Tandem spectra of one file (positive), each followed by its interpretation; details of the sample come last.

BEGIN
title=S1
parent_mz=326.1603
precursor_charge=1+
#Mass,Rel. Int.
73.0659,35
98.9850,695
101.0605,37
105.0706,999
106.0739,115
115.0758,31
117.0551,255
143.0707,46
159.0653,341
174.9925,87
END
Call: C16H24NO6+; most likely C16H20O6 as [M+NH4]+. No structure assigned. Retention time: 10.6 min.
Assigned peaks: 105.0706 C8H9+ | 117.0551 C5H9O3+ | 159.0653 C7H11O4+

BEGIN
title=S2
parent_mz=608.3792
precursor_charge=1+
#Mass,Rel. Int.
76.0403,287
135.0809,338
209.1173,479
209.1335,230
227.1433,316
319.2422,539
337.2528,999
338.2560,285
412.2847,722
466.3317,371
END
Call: Best ion formula, uncertain: C33H54NO9+. Retention time: 10.6 min.
Assigned peaks: 76.0403 C2H6NO2+ | 135.0809 C9H11O+ | 209.1173 C12H17O3+ | 209.1335 C16H17+ | 227.1433 C16H19O+ | 319.2422 C24H31+ | 337.2528 C24H33O+ | 412.2847 C26H38NO3+ | 466.3317 C30H44NO3+

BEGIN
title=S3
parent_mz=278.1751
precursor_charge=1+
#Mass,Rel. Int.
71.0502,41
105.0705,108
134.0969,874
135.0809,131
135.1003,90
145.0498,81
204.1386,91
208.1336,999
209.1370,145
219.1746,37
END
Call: C16H24NO3+; most likely C16H23NO3 as [M+H]+. No structure assigned. Retention time: 10.7 min.
Assigned peaks: 71.0502 C4H7O+ | 105.0705 C8H9+ | 134.0969 C9H12N+ | 135.0809 C9H11O+ | 204.1386 C13H18NO+ (C3H6O2 lost) | 208.1336 C12H18NO2+ (C4H6O lost)

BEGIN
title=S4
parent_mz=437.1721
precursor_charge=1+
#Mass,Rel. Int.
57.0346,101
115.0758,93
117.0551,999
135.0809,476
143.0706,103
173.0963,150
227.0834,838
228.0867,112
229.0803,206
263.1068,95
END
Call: C23H30ClO6+; most likely C23H29ClO6 as [M+H]+. No structure assigned. Retention time: 10.8 min.
Assigned peaks: 57.0346 C3H5O+ | 115.0758 C6H11O2+ | 117.0551 C5H9O3+ | 135.0809 C9H11O+ | 173.0963 C12H13O+ | 227.0834 C12H16ClO2+
Possible structures for C23H29ClO6 [M+H]+ (probability): CC(=O)OC(CO)COc1ccc(C(C)(C)c2ccc(OCC(O)CCl)cc2)cc1 9% | CC(=O)OCC(O)COc1ccc(C(C)(C)c2ccc(OCC(O)CCl)cc2)cc1 (in silico) 7% | other 84%

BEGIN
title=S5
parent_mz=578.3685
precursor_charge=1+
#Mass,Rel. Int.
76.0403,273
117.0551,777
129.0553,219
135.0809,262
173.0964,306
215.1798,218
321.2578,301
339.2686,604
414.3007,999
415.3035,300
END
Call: C32H52NO8+; most likely C32H51NO8 as [M+H]+. No structure assigned. Class: Steroids and steroid derivatives. Retention time: 10.8 min.
Assigned peaks: 76.0403 C2H6NO2+ | 117.0551 C5H9O3+ | 129.0553 C6H9O3+ | 135.0809 C9H11O+ | 173.0964 C12H13O+ | 215.1798 C16H23+ | 321.2578 C24H33+ | 339.2686 C24H35O+ | 414.3007 C26H40NO3+

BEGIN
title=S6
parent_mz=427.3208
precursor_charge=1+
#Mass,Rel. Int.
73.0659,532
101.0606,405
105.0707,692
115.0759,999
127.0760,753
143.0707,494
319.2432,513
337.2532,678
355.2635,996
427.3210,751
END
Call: Ion formula C28H43O3+; adduct and structure open. Retention time: 10.8 min.
Assigned peaks: 73.0659 C4H9O+ | 101.0606 C5H9O2+ | 105.0707 C8H9+ | 115.0759 C6H11O2+ | 127.0760 C7H11O2+ | 337.2532 C24H33O+ (C4H10O2 lost) | 355.2635 C24H35O2+ (C4H8O lost) | 427.3210 C28H43O3+ precursor

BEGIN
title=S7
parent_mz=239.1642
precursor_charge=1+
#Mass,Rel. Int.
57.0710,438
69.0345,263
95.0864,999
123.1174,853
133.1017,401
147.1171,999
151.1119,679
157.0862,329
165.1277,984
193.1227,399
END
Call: Ion formula C14H23O3+; adduct and structure open. Retention time: 10.8 min.
Assigned peaks: 57.0710 C4H9+ | 69.0345 C4H5O+ | 95.0864 C7H11+ | 123.1174 C9H15+ | 133.1017 C10H13+ | 147.1171 C11H15+ (C3H8O3 lost) | 151.1119 C10H15O+ (C4H8O2 lost) | 157.0862 C8H13O3+ (C6H10 lost) | 165.1277 C11H17O+ (C3H6O2 lost) | 193.1227 C12H17O2+ (C2H6O lost)

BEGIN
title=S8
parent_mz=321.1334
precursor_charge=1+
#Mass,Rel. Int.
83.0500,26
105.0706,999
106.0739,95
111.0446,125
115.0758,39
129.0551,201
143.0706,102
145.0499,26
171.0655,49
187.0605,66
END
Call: C17H21O6+; most likely C17H20O6 as [M+H]+. No structure assigned. Retention time: 10.8 min.
Assigned peaks: 105.0706 C8H9+ | 111.0446 C6H7O2+ | 129.0551 C6H9O3+ | 171.0655 C8H11O4+ | 187.0605 C8H11O5+

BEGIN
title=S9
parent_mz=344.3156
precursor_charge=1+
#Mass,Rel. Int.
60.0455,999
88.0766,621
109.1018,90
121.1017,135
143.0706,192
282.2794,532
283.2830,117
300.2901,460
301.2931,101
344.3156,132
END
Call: Ion formula C20H42NO3+; adduct and structure open. Retention time: 10.9 min.
Assigned peaks: 60.0455 C2H6NO+ | 88.0766 C4H10NO+ | 109.1018 C8H13+ | 121.1017 C9H13+ | 282.2794 C18H36NO+ (C2H6O2 lost) | 300.2901 C18H38NO2+ (C2H4O lost) | 344.3156 C20H42NO3+ precursor
Possible structures for C20H41NO3 [M+H]+ (probability): 4-(hydroxymethyl)-2-methyl-6-tetradecyl-1,3-oxazinan-5-ol, CCCCCCCCCCCCCCC1OC(C)NC(CO)C1O 39% | other 61%

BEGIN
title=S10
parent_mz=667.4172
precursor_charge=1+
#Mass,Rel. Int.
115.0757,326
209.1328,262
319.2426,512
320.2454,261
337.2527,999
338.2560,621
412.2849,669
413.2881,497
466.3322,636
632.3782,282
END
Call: C35H59N2O10+; most likely C35H55NO10 as [M+NH4]+. No structure assigned. Class: Steroids and steroid derivatives. Retention time: 10.9 min.
Assigned peaks: 115.0757 C6H11O2+ | 209.1328 C16H17+ | 319.2426 C24H31+ | 320.2454 C16H34NO5+ | 337.2527 C24H33O+ | 338.2560 C16H36NO6+ | 412.2849 C26H38NO3+ | 413.2881 C18H41N2O8+ | 466.3322 C27H46O6+•

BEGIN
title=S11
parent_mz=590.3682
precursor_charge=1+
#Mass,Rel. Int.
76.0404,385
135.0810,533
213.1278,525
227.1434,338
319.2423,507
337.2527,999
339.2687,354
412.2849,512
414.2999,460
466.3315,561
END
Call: C33H52NO8+; most likely C33H51NO8 as [M+H]+. No structure assigned. Class: Steroids and steroid derivatives. Retention time: 10.9 min.
Assigned peaks: 76.0404 C2H6NO2+ | 135.0810 C9H11O+ | 213.1278 C15H17O+ | 227.1434 C16H19O+ | 319.2423 C24H31+ | 337.2527 C24H33O+ | 339.2687 C24H35O+ | 412.2849 C26H38NO3+ | 466.3315 C30H44NO3+
Possible structures for C33H51NO8 [M+H]+ (probability): CC(CCC(=O)NCC(=O)O)C1CCC2C3C(=O)CC4CC(OC(=O)CCCCCC(=O)O)CCC4(C)C3CCC12C (in silico) 10% | other 90%

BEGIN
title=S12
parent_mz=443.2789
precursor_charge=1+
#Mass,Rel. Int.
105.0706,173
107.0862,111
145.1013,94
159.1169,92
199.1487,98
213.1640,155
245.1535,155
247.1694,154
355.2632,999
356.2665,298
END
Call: Best ion formula, uncertain: C27H39O5+. Retention time: 11.0 min.
Assigned peaks: 105.0706 C8H9+ | 107.0862 C8H11+ | 145.1013 C11H13+ | 159.1169 C12H15+ | 199.1487 C15H19+ | 213.1640 C16H21+ | 245.1535 C16H21O2+ | 247.1694 C16H23O2+ | 355.2632 C24H35O2+ (C3H4O3 lost)

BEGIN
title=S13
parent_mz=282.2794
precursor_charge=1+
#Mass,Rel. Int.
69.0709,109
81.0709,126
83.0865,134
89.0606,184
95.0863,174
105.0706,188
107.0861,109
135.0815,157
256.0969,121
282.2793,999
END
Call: Ion formula C18H36NO+; adduct and structure open. Possibly formed in the source. Retention time: 11.0 min.
Assigned peaks: 69.0709 C5H9+ | 81.0709 C6H9+ | 83.0865 C6H11+ | 95.0863 C7H11+ | 105.0706 C8H9+ | 107.0861 C8H11+ | 282.2793 C18H36NO+ precursor

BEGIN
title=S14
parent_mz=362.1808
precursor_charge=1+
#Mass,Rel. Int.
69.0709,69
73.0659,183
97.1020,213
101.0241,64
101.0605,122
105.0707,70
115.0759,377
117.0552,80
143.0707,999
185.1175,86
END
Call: C16H28NO8+; most likely C16H24O8 as [M+NH4]+. No structure assigned. Retention time: 11.0 min.
Assigned peaks: 69.0709 C5H9+ | 73.0659 C4H9O+ | 97.1020 C7H13+ | 101.0241 C4H5O3+ | 101.0605 C5H9O2+ | 105.0707 C8H9+ | 115.0759 C6H11O2+ | 117.0552 C5H9O3+ | 185.1175 C10H17O3+

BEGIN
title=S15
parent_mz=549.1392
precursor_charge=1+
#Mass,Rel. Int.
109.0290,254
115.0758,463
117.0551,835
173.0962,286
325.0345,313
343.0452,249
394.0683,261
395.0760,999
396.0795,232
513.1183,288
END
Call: Ion C29H25O11+; neutral C29H24O11, RDBE 18; structure open. Retention time: 11.2 min.
Assigned peaks: 109.0290 C6H5O2+ | 115.0758 C6H11O2+ | 117.0551 C5H9O3+ | 173.0962 C12H13O+ | 325.0345 C17H9O7+ | 343.0452 C17H11O8+ | 394.0683 C21H14O8+• | 395.0760 C21H15O8+ | 513.1183 C29H21O9+ (2 H2O lost)

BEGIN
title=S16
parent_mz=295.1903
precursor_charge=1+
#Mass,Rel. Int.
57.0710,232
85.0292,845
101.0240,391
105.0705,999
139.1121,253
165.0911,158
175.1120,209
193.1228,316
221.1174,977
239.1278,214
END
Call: C17H27O4+; most likely C17H26O4 as [M+H]+. No structure assigned. Retention time: 11.2 min.
Assigned peaks: 57.0710 C4H9+ | 85.0292 C4H5O2+ | 101.0240 C4H5O3+ | 105.0705 C8H9+ | 139.1121 C9H15O+ | 165.0911 C10H13O2+ | 175.1120 C12H15O+ | 193.1228 C12H17O2+ | 221.1174 C13H17O3+ (C4H10O lost) | 239.1278 C13H19O4+ (C4H8 lost)

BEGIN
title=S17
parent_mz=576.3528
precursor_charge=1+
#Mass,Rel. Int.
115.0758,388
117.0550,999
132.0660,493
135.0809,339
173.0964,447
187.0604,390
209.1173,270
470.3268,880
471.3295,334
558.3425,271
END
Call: Best ion formula, uncertain: C32H50NO8+. Retention time: 11.3 min.
Assigned peaks: 115.0758 C6H11O2+ | 117.0550 C5H9O3+ | 132.0660 C5H10NO3+ | 135.0809 C9H11O+ | 173.0964 C12H13O+ | 187.0604 C8H11O5+ | 209.1173 C12H17O3+ | 470.3268 C29H44NO4+ | 558.3425 C32H48NO7+ (H2O lost)

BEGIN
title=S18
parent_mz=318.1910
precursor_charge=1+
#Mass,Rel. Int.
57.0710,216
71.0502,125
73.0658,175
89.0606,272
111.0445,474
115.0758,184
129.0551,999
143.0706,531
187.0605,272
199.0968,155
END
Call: C15H28NO6+; most likely C15H24O6 as [M+NH4]+. No structure assigned. Retention time: 11.3 min.
Assigned peaks: 57.0710 C4H9+ | 71.0502 C4H7O+ | 73.0658 C4H9O+ | 89.0606 C4H9O2+ | 111.0445 C6H7O2+ | 115.0758 C6H11O2+ | 129.0551 C6H9O3+ | 187.0605 C8H11O5+ | 199.0968 C10H15O4+

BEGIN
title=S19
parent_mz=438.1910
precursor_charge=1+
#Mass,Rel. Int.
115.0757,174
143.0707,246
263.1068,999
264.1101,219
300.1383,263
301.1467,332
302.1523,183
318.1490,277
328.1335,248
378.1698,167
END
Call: C25H28NO6+; most likely C25H27NO6 as [M+H]+. No structure assigned. Retention time: 11.3 min.
Assigned peaks: 115.0757 C6H11O2+ | 263.1068 C18H15O2+ | 300.1383 C21H18NO+ | 301.1467 C21H19NO+• | 302.1523 C18H22O4+• | 318.1490 C21H20NO2+ | 328.1335 C22H18NO2+ | 378.1698 C23H24NO4+ (C2H4O2 lost)

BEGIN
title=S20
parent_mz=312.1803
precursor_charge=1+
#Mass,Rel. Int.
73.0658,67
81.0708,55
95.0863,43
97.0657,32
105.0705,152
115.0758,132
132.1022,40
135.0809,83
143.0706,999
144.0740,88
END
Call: C16H26NO5+; most likely C16H22O5 as [M+NH4]+. No structure assigned. Retention time: 11.3 min.
Assigned peaks: 73.0658 C4H9O+ | 81.0708 C6H9+ | 95.0863 C7H11+ | 105.0705 C8H9+ | 115.0758 C6H11O2+ | 135.0809 C9H11O+

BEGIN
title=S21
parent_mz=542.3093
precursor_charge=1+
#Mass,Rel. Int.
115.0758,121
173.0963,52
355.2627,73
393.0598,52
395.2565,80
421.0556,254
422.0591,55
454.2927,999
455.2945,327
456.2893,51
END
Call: Ion formula C29H45NNaO7+; adduct and structure open. Another ion of the same compound would help confirm this. Retention time: 11.4 min.
Assigned peaks: 115.0758 C6H11O2+ | 173.0963 C12H13O+ | 355.2627 C22H36NaO2+ | 395.2565 C24H36NaO3+ | 454.2927 C26H41NNaO4+ (C3H4O3 lost)

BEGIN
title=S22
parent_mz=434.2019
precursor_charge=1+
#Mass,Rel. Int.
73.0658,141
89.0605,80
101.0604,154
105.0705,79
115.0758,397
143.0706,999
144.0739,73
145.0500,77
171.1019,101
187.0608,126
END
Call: Best ion formula, uncertain: C19H32NO10+. Retention time: 11.4 min.
Assigned peaks: 73.0658 C4H9O+ | 89.0605 C4H9O2+ | 101.0604 C5H9O2+ | 105.0705 C8H9+ | 115.0758 C6H11O2+ | 145.0500 C6H9O4+ | 171.1019 C9H15O3+ | 187.0608 C8H11O5+

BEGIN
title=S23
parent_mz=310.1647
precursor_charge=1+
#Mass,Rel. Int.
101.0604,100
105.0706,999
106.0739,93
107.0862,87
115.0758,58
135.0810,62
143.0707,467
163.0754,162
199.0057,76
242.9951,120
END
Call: Ion formula C16H24NO5+; adduct and structure open. Retention time: 11.4 min.
Assigned peaks: 101.0604 C5H9O2+ | 105.0706 C8H9+ | 107.0862 C8H11+ | 115.0758 C6H11O2+ | 135.0810 C9H11O+ | 163.0754 C10H11O2+

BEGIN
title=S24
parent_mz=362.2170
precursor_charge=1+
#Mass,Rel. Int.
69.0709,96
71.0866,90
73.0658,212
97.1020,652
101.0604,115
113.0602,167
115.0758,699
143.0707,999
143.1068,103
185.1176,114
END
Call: C17H32NO7+; most likely C17H28O7 as [M+NH4]+. No structure assigned. Retention time: 11.4 min.
Assigned peaks: 69.0709 C5H9+ | 71.0866 C5H11+ | 73.0658 C4H9O+ | 97.1020 C7H13+ | 101.0604 C5H9O2+ | 113.0602 C6H9O2+ | 115.0758 C6H11O2+ | 143.1068 C8H15O2+ | 185.1176 C10H17O3+

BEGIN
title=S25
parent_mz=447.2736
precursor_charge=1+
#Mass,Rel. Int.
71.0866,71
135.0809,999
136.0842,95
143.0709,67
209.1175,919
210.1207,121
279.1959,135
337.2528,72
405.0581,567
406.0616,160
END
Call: C26H39O6+; most likely C26H38O6 as [M+H]+. No structure assigned. Retention time: 11.5 min.
Assigned peaks: 71.0866 C5H11+ | 135.0809 C9H11O+ | 209.1175 C12H17O3+ | 279.1959 C17H27O3+ | 337.2528 C24H33O+

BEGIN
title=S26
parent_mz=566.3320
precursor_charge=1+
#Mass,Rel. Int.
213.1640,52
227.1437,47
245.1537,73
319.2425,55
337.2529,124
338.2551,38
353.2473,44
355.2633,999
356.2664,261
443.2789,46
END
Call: Ion formula C30H48NO9+; adduct and structure open. Retention time: 11.5 min.
Assigned peaks: 213.1640 C16H21+ | 227.1437 C16H19O+ | 245.1537 C16H21O2+ | 337.2529 C24H33O+ | 353.2473 C24H33O2+ | 355.2633 C24H35O2+ | 443.2789 C27H39O5+

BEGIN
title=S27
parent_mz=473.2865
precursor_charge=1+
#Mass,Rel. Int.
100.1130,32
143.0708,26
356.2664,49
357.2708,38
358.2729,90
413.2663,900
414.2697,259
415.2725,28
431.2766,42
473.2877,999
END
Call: C26H42NaO6+; most likely C26H42O6 as [M+Na]+. No structure assigned. Retention time: 11.5 min.
Assigned peaks: 413.2663 C24H38NaO4+ (C2H4O2 lost) | 431.2766 C24H40NaO5+ (C2H2O lost) | 473.2877 C26H42NaO6+ precursor

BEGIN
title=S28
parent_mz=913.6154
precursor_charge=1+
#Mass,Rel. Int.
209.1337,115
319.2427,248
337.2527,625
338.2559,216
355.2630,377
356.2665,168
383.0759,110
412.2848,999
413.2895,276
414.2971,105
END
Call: Ion formula C52H85N2O11+; adduct and structure open. Retention time: 11.6 min.
Assigned peaks: 209.1337 C16H17+ | 319.2427 C24H31+ | 337.2527 C24H33O+ | 355.2630 C24H35O2+ | 383.0759 C20H15O8+ | 412.2848 C26H38NO3+

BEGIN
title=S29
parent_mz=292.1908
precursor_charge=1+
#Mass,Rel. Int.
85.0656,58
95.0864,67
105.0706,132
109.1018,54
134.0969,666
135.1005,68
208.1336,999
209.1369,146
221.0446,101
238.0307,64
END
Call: C17H26NO3+; most likely C17H25NO3 as [M+H]+. No structure assigned. Retention time: 11.7 min.
Assigned peaks: 85.0656 C5H9O+ | 95.0864 C7H11+ | 105.0706 C8H9+ | 109.1018 C8H13+ | 134.0969 C9H12N+ | 208.1336 C12H18NO2+ (C5H8O lost)

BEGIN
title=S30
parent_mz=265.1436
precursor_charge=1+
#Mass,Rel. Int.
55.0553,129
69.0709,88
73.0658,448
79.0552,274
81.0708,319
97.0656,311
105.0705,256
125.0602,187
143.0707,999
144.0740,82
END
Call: C15H21O4+; most likely C15H20O4 as [M+H]+. No structure assigned. Retention time: 11.7 min.
Assigned peaks: 55.0553 C4H7+ | 69.0709 C5H9+ | 73.0658 C4H9O+ | 79.0552 C6H7+ | 81.0708 C6H9+ | 97.0656 C6H9O+ | 105.0705 C8H9+ | 125.0602 C7H9O2+

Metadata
Organism or sample type: Fusarium fujikuroi
Mass spectrometer: Q Exactive
Material: culture extract
Medium: high-nitrogen ICI medium (60 mM NH4NO3)
Treatment: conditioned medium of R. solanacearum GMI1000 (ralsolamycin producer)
Data set: Fusarium
Keywords: Co-Culture 10% ICI 100% ICI
